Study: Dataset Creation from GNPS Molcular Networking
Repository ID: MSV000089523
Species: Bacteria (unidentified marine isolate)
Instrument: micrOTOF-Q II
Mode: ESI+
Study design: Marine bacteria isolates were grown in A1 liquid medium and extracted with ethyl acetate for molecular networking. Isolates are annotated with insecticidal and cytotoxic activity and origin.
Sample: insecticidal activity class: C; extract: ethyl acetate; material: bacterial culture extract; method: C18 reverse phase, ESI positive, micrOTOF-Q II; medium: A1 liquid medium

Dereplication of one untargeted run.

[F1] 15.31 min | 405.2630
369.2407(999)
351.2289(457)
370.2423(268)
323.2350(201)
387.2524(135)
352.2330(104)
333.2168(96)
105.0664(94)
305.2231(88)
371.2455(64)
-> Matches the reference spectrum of 3a-7,12-diketo-cholanic-acid. Formula C24H36O5, ion [M+H]+, structure C12CCC(C(C)CCC(=O)O)C1(C)C(=O)CC1C2C(=O)CC2CC(O)CCC21C. The spectrum does not separate it from CC(CCC(=O)O)C1CCC2C3C(=O)C(=O)C4CC(O)CCC4(C)C3CCC12C.
Peaks: 387.2524 = C24H35O4+ (H2O lost); 369.2407 = C24H33O3+ (2 H2O lost); 351.2289 = C24H31O2+ (3 H2O lost); 323.2350 = C23H31O+ (CH6O4 lost); 305.2231 = C23H29+ (CH8O5 lost)

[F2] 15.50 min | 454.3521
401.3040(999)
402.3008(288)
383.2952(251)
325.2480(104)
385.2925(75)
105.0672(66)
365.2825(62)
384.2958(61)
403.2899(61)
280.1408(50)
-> The ion is C26H48NO5+.
Peaks: 402.3008 = C25H40NO3+ (CH8O2 lost); 401.3040 = C26H41O3+ (2 H2O + NH3 lost); 385.2925 = C22H41O5+ (C4H7N lost); 383.2952 = C26H39O2+ (H9NO3 lost); 365.2825 = C26H37O+ (H11NO4 lost)

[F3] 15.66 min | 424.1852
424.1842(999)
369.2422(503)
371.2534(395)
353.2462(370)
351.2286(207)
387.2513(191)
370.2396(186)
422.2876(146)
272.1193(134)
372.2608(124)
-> Unassigned.

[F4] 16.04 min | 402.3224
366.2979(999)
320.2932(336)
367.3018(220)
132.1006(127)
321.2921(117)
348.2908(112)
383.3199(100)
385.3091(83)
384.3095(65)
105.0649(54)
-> The ion is C22H44NO5+.
Peaks: 384.3095 = C22H42NO4+ (H2O lost); 366.2979 = C22H40NO3+ (2 H2O lost); 320.2932 = C21H38NO+ (CH6O4 lost); 132.1006 = C6H14NO2+

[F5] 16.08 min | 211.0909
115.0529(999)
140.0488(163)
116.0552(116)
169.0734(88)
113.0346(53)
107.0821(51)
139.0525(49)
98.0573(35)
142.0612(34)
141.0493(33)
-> Unassigned.

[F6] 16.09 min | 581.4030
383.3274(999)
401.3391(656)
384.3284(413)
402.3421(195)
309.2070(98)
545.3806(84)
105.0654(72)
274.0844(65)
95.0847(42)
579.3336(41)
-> The ion is C33H57O8+. Likely class: Steroids and steroid derivatives.
Peaks: 545.3806 = C33H53O6+ (2 H2O lost); 401.3391 = C27H45O2+ (C6H12O6 lost); 383.3274 = C27H43O+ (C6H14O7 lost); 309.2070 = C18H29O4+; 95.0847 = C7H11+

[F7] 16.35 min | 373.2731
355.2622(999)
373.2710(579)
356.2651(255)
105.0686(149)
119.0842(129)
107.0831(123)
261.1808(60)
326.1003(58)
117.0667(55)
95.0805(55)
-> The ion is C24H37O3+. Likely class: Steroids and steroid derivatives. May be an in-source fragment.
Peaks: 373.2710 = C24H37O3+ precursor; 355.2622 = C24H35O2+ (H2O lost); 119.0842 = C9H11+; 105.0686 = C8H9+

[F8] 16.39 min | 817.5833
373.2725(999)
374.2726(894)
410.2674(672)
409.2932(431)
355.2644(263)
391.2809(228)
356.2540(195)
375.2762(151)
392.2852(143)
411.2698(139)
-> The ion is C48H81O10+. Likely class: Steroids and steroid derivatives.
Structure candidates for C24H40O5 [2M+H]+, most likely first: cholic acid, CC(CCC(=O)O)C1CCC2C3C(O)CC4CC(O)CCC4(C)C3CC(O)C12C: 0.30; 6a,12a-Dihydroxylithocholic acid, CC(CCC(=O)O)C1CCC2C3CC(O)C4CC(O)CCC4(C)C3CC(O)C12C: 0.07; Haemulcholate, CC(C(O)CC(=O)O)C1CCC2C3C(O)CC4CC(O)CCC4(C)C3CCC12C: 0.05; 3alpha,7beta,21chi-Trihydroxy-5beta-cholan-24-oic Acid, CC12CCC(O)CC1CC(O)C1C2CCC2(C)C(C(CO)CCC(=O)O)CCC12: 0.03; not listed: 0.55
Peaks: 410.2674 = C23H38O6+•; 409.2932 = C24H41O5+; 391.2809 = C24H39O4+; 373.2725 = C24H37O3+

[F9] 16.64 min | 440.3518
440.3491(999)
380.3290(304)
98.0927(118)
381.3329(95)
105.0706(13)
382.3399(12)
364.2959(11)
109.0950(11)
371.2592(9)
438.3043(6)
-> C29H46NO2+; most likely C29H45NO2 as [M+H]+. No structure assigned.
Structure candidates for C29H45NO2 [M+H]+, most likely first: CC(=O)OC1CCC2(C)C(=CCC3C2CCC2(C)C3CC3C2C(C)C2CCC(C)CN23)C1: 0.10; CC(=O)OC1CC2C3CC=C4CC=CCC4(C)C3CCC2(C)C1C(C)C1CCC(C)CN1 (in silico): 0.03; not listed: 0.87
Peaks: 440.3491 = C29H46NO2+ precursor; 380.3290 = C27H42N+ (C2H4O2 lost); 105.0706 = C8H9+

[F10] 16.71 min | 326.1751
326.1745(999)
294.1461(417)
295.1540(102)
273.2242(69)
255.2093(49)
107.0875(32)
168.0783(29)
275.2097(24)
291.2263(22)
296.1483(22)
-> C20H24NO3+; most likely C20H23NO3 as [M+H]+. No structure assigned.
Structure candidates for C20H23NO3 [M+H]+, most likely first: COC1CCC(C(=O)c2ccc3nc4c(cc3c2)CCCO4)CC1: 0.43; not listed: 0.57
Peaks: 326.1745 = C20H24NO3+ precursor; 295.1540 = C19H21NO2+•; 294.1461 = C19H20NO2+ (CH4O lost)

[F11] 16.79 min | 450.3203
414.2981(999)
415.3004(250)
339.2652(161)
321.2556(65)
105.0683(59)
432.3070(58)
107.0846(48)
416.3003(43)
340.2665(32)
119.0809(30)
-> The ion is C26H44NO5+.
Peaks: 432.3070 = C26H42NO4+ (H2O lost); 414.2981 = C26H40NO3+ (2 H2O lost); 339.2652 = C24H35O+ (C2H9NO4 lost); 321.2556 = C24H33+ (C2H11NO5 lost); 107.0846 = C8H11+; 105.0683 = C8H9+

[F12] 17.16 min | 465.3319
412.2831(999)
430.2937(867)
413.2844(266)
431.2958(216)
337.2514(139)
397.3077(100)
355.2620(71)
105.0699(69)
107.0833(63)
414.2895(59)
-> C26H45N2O5+; most likely C26H41NO5 as [M+NH4]+. No structure assigned. Likely class: Steroids and steroid derivatives.
Peaks: 430.2937 = C26H40NO4+ (H2O + NH3 lost); 412.2831 = C26H38NO3+ (2 H2O + NH3 lost); 355.2620 = C24H35O2+ (C2H10N2O3 lost); 337.2514 = C24H33O+ (C2H12N2O4 lost); 105.0699 = C8H9+

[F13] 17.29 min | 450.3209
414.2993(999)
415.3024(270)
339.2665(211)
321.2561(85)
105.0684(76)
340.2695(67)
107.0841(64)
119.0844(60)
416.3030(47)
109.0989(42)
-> The ion is C26H44NO5+. May be an in-source fragment.
Peaks: 414.2993 = C26H40NO3+ (2 H2O lost); 339.2665 = C24H35O+ (C2H9NO4 lost); 321.2561 = C24H33+ (C2H11NO5 lost); 119.0844 = C9H11+; 107.0841 = C8H11+; 105.0684 = C8H9+

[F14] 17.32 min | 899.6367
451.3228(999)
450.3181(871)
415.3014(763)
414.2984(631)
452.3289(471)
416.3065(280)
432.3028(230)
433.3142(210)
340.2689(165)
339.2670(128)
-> The ion is C52H87N2O10+.
Peaks: 451.3228 = C23H47O8+; 450.3181 = C26H44NO5+; 433.3142 = C23H45O7+; 415.3014 = C23H43O6+; 414.2984 = C26H40NO3+; 339.2670 = C24H35O+

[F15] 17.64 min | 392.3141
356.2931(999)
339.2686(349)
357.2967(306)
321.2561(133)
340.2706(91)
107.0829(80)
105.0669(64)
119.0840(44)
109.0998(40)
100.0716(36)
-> C24H42NO3+; most likely C24H41NO3 as [M+H]+. No structure assigned.
Structure candidates for C24H41NO3 [M+H]+, most likely first: CC(CCC(N)=O)C1CCC2C3CCC4CC(O)CCC4(C)C3CC(O)C12C: 0.24; CC(CCC(N)=O)C1CCC2C3C(O)CC4CC(O)CCC4(C)C3CCC12C: 0.11; CC(CCC(N)=O)C1CCC2C3CC(O)C4CC(O)CCC4(C)C3CCC12C (in silico): 0.04; not listed: 0.61
Peaks: 356.2931 = C24H38NO+ (2 H2O lost); 339.2686 = C24H35O+ (2 H2O + NH3 lost); 321.2561 = C24H33+ (H9NO3 lost); 119.0840 = C9H11+; 109.0998 = C8H13+

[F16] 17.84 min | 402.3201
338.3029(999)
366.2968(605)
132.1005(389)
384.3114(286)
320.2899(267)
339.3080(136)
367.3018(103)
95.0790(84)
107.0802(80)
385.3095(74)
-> C22H44NO5+; most likely C22H43NO5 as [M+H]+. No structure assigned.
Peaks: 384.3114 = C22H42NO4+ (H2O lost); 366.2968 = C22H40NO3+ (2 H2O lost); 338.3029 = C21H40NO2+ (CH2O2 + H2O lost); 132.1005 = C6H14NO2+

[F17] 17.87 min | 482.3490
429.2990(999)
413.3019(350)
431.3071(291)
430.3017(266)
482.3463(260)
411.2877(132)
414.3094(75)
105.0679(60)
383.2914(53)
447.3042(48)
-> C27H48NO6+; most likely C27H44O6 as [M+NH4]+. No structure assigned.
Peaks: 429.2990 = C27H41O4+ (2 H2O + NH3 lost); 411.2877 = C27H39O3+ (H9NO3 lost); 383.2914 = C26H39O2+ (CH9NO4 lost)

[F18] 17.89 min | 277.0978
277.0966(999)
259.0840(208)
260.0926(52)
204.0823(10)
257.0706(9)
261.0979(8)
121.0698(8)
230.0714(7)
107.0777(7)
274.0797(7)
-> C17H13N2O2+; most likely C17H12N2O2 as [M+H]+. No structure assigned.
Peaks: 277.0966 = C17H13N2O2+ precursor; 260.0926 = C17H12N2O+•; 259.0840 = C17H11N2O+ (H2O lost)

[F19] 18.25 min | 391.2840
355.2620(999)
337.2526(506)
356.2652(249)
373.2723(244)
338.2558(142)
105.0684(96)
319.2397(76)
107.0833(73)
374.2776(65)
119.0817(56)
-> The ion is C24H39O4+. May be an in-source fragment.
Peaks: 373.2723 = C24H37O3+ (H2O lost); 355.2620 = C24H35O2+ (2 H2O lost); 337.2526 = C24H33O+ (3 H2O lost); 319.2397 = C24H31+ (H8O4 lost); 105.0684 = C8H9+

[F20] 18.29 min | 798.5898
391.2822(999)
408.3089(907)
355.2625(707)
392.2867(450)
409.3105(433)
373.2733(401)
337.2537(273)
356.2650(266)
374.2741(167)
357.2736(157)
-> The ion is C48H80NO8+. This ion alone may not settle the call.
Peaks: 408.3089 = C24H42NO4+; 391.2822 = C24H39O4+; 373.2733 = C24H37O3+; 355.2625 = C24H35O2+

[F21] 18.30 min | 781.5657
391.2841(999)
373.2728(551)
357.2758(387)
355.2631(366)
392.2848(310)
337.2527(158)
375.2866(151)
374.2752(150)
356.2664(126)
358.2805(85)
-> The ion is C48H77O8+.
Peaks: 391.2841 = C24H39O4+; 375.2866 = C24H39O3+; 373.2728 = C24H37O3+; 357.2758 = C24H37O2+; 355.2631 = C24H35O2+; 337.2527 = C24H33O+

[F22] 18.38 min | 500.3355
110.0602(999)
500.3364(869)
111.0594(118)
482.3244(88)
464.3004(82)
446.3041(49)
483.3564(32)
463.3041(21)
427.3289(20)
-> C30H46NO5+; most likely C30H45NO5 as [M+H]+. No structure assigned.
Peaks: 500.3364 = C30H46NO5+ precursor; 482.3244 = C30H44NO4+ (H2O lost); 446.3041 = C30H40NO2+ (3 H2O lost); 110.0602 = C6H8NO+

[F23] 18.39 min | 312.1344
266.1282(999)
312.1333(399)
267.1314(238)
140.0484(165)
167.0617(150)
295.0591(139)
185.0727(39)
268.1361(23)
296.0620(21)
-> C17H18N3O3+; most likely C17H17N3O3 as [M+H]+. No structure assigned.
Structure candidates for C17H17N3O3 [M+H]+, most likely first: CC(C)C(NC(=O)c1cc2c(cn1)[nH]c1ccccc12)C(=O)O: 0.46; not listed: 0.54
Peaks: 312.1333 = C17H18N3O3+ precursor; 266.1282 = C16H16N3O+ (CH2O2 lost); 140.0484 = C10H6N+ (C7H12N2O3 lost)

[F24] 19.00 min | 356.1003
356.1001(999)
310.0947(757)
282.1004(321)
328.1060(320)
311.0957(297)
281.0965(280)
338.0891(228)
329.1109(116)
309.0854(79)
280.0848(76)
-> C21H14N3O3+; most likely C21H13N3O3 as [M+H]+. No structure assigned.
Structure candidates for C21H13N3O3 [M+H]+, most likely first: O=C(O)c1cc2c([nH]c3ccccc32)c(=O)c(-c2c[nH]c3ccccc23)n1: 0.33; Pityriacitrin B, O=C(O)c1cc2c([nH]c3ccccc32)c(C(=O)c2c[nH]c3ccccc23)n1: 0.04; not listed: 0.63
Peaks: 356.1001 = C21H14N3O3+ precursor; 338.0891 = C21H12N3O2+ (H2O lost); 328.1060 = C20H14N3O2+ (CO lost); 310.0947 = C20H12N3O+ (CH2O2 lost); 282.1004 = C19H12N3+ (C2H2O3 lost); 280.0848 = C19H10N3+ (C2H4O3 lost)

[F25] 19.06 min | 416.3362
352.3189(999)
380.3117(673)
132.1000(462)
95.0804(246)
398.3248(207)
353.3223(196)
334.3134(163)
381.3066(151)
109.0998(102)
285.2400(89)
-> The ion is C23H46NO5+.
Peaks: 398.3248 = C23H44NO4+ (H2O lost); 380.3117 = C23H42NO3+ (2 H2O lost); 352.3189 = C22H42NO2+ (CH2O2 + H2O lost); 285.2400 = C17H33O3+ (C6H13NO2 lost); 109.0998 = C8H13+

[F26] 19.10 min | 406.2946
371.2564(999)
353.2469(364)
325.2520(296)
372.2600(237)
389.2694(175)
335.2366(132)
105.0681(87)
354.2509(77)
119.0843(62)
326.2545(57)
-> C24H40NO4+; most likely C24H36O4 as [M+NH4]+. No structure assigned. Likely class: Steroids and steroid derivatives.
Structure candidates for C24H36O4 [M+NH4]+, most likely first: 3,12-Diketocholanic acid, CC(CCC(=O)O)C1CCC2C3CCC4CC(=O)CCC4(C)C3CC(=O)C12C: 0.45; 3,7-Diketocholanic acid, CC(CCC(=O)O)C1CCC2C3C(=O)CC4CC(=O)CCC4(C)C3CCC12C: 0.07; not listed: 0.48
Peaks: 389.2694 = C24H37O4+ (NH3 lost); 371.2564 = C24H35O3+ (H2O + NH3 lost); 353.2469 = C24H33O2+ (2 H2O + NH3 lost); 335.2366 = C24H31O+ (H9NO3 lost); 325.2520 = C23H33O+ (CH7NO3 lost); 119.0843 = C9H11+

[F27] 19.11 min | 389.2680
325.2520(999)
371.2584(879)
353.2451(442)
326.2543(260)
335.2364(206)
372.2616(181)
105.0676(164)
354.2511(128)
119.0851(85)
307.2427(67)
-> The ion is C24H37O4+. May be an in-source fragment of F26.
Peaks: 371.2584 = C24H35O3+ (H2O lost); 353.2451 = C24H33O2+ (2 H2O lost); 335.2364 = C24H31O+ (3 H2O lost); 325.2520 = C23H33O+ (CH2O2 + H2O lost); 307.2427 = C23H31+ (CH6O4 lost); 119.0851 = C9H11+

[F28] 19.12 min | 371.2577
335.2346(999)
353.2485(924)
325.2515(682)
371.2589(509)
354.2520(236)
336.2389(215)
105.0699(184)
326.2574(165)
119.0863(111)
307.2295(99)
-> The ion is C24H35O3+. May be an in-source fragment of F26.
Peaks: 371.2589 = C24H35O3+ precursor; 353.2485 = C24H33O2+ (H2O lost); 335.2346 = C24H31O+ (2 H2O lost); 325.2515 = C23H33O+ (CH2O2 lost); 105.0699 = C8H9+

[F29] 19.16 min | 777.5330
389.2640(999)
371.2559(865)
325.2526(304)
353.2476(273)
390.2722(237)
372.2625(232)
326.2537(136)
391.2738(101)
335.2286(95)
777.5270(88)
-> The ion is C48H73O8+.
Peaks: 777.5270 = C48H73O8+ precursor; 390.2722 = C24H38O4+•; 389.2640 = C24H37O4+; 372.2625 = C24H36O3+•; 371.2559 = C24H35O3+; 353.2476 = C24H33O2+; 325.2526 = C23H33O+

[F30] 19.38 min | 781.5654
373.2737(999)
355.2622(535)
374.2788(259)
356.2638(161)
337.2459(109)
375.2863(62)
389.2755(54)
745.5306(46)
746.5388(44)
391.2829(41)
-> Ion formula probably C48H77O8+.
Peaks: 391.2829 = C24H39O4+; 375.2863 = C24H39O3+; 373.2737 = C24H37O3+; 355.2622 = C24H35O2+

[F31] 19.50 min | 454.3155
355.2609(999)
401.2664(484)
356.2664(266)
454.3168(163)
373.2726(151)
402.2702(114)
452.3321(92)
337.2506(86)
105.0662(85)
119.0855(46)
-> C25H44NO6+; most likely C25H40O6 as [M+NH4]+. No structure assigned.
Structure candidates for C25H40O6 [M+NH4]+, most likely first: CC(CCC(=O)O)C1CCC2C3C(O)CC4CC(OC=O)CCC4(C)C3CC(O)C12C (in silico): 0.08; CC(CC(C(=O)O)C(=O)O)C1CCC2C3CCC4CC(O)CCC4(C)C3CC(O)C12C: 0.06; not listed: 0.86
Peaks: 454.3168 = C25H44NO6+ precursor; 401.2664 = C25H37O4+ (2 H2O + NH3 lost); 373.2726 = C24H37O3+ (CH7NO3 lost); 355.2609 = C24H35O2+ (CH9NO4 lost); 337.2506 = C24H33O+ (CH11NO5 lost); 119.0855 = C9H11+

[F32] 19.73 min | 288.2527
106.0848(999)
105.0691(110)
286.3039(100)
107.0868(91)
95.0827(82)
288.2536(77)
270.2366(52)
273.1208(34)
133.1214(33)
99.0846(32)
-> C16H34NO3+; most likely C16H33NO3 as [M+H]+. No structure assigned.
Structure candidates for C16H33NO3 [M+H]+, most likely first: Lauryl diethanolamide, CCCCCCCCCCCC(=O)N(CCO)CCO: 0.34; N-[2-(2-hydroxyethoxy)ethyl]dodecanamide, CCCCCCCCCCCC(=O)NCCOCCO: 0.09; not listed: 0.57
Peaks: 288.2536 = C16H34NO3+ precursor; 106.0848 = C4H12NO2+ (C12H22O lost); 105.0691 = C8H9+ (C8H25NO3 lost)

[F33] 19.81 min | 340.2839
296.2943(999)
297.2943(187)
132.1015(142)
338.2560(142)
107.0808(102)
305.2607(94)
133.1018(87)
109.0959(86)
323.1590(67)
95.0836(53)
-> The ion is C20H38NO3+.
Peaks: 296.2943 = C19H38NO+ (CO2 lost); 132.1015 = C6H14NO2+

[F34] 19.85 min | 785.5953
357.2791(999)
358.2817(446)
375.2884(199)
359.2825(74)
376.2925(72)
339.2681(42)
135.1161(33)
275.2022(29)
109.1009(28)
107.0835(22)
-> The ion is C48H81O8+.
Structure candidates for C24H40O4 [2M+H]+, most likely first: ChenoDeoxyCholic acid, CC(CCC(=O)O)C1CCC2C3C(O)CC4CC(O)CCC4(C)C3CCC12C: 0.30; Hyodeoxycholic acid, CC(CCC(=O)O)C1CCC2C3CC(O)C4CC(O)CCC4(C)C3CCC12C: 0.06; not listed: 0.64
Peaks: 375.2884 = C24H39O3+; 357.2791 = C24H37O2+; 339.2681 = C24H35O+

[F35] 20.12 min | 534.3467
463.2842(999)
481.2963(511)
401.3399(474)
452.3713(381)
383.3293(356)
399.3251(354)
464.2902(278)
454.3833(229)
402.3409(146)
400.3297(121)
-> The ion is C27H52NO7S+.
Peaks: 481.2963 = C27H45O5S+ (2 H2O + NH3 lost); 463.2842 = C27H43O4S+ (H9NO3 lost); 452.3713 = C27H50NO4+ (H2O3S lost); 401.3399 = C24H49O2S+ (C3H3NO5 lost); 399.3251 = C24H47O2S+ (C3H5NO5 lost)

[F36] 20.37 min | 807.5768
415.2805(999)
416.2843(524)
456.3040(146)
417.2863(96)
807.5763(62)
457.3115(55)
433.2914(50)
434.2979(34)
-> The ion is C48H80NaO8+.

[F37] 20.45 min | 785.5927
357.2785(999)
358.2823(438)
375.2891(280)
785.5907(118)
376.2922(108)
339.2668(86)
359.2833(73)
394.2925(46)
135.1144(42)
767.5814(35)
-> The ion is C48H81O8+. Likely class: Steroids and steroid derivatives.
Structure candidates for C24H40O4 [2M+H]+, most likely first: ChenoDeoxyCholic acid, CC(CCC(=O)O)C1CCC2C3C(O)CC4CC(O)CCC4(C)C3CCC12C: 0.30; Hyodeoxycholic acid, CC(CCC(=O)O)C1CCC2C3CC(O)C4CC(O)CCC4(C)C3CCC12C: 0.06; not listed: 0.64
Peaks: 785.5907 = C48H81O8+ precursor; 375.2891 = C24H39O3+; 357.2785 = C24H37O2+; 339.2668 = C24H35O+

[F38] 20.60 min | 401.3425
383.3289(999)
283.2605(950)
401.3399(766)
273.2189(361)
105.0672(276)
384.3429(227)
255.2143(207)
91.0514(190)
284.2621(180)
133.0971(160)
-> C27H45O2+; most likely C27H44O2 as [M+H]+. No structure assigned.
Structure candidates, most likely first: alfacalcidol, C=C1C(=CC=C2CCCC3(C)C2CCC3C(C)CCCC(C)C)CC(O)CC1O as [M+H]+: 0.32; cholesta-5,7-dien-3beta,24S-diol, CC(C)C(O)CCC(C)C1CCC2C3=CC=C4CC(O)CCC4(C)C3CCC21C as [M+H]+: 0.09; 20,22-dihydroxycholesterol, CC(C)CCC(O)C(C)(O)C1CCC2C3CC=C4CC(O)CCC4(C)C3CCC21C as [M+H-H2O]+: 0.08; Colestolone, CC(C)CCCC(C)C1CC(=O)C2=C3CCC4CC(O)CCC4(C)C3CCC21C as [M+H]+: 0.05; not listed: 0.46
Peaks: 383.3289 = C27H43O+ (H2O lost); 283.2605 = C18H35O2+ (C9H10 lost); 273.2189 = C19H29O+ (C8H16O lost)
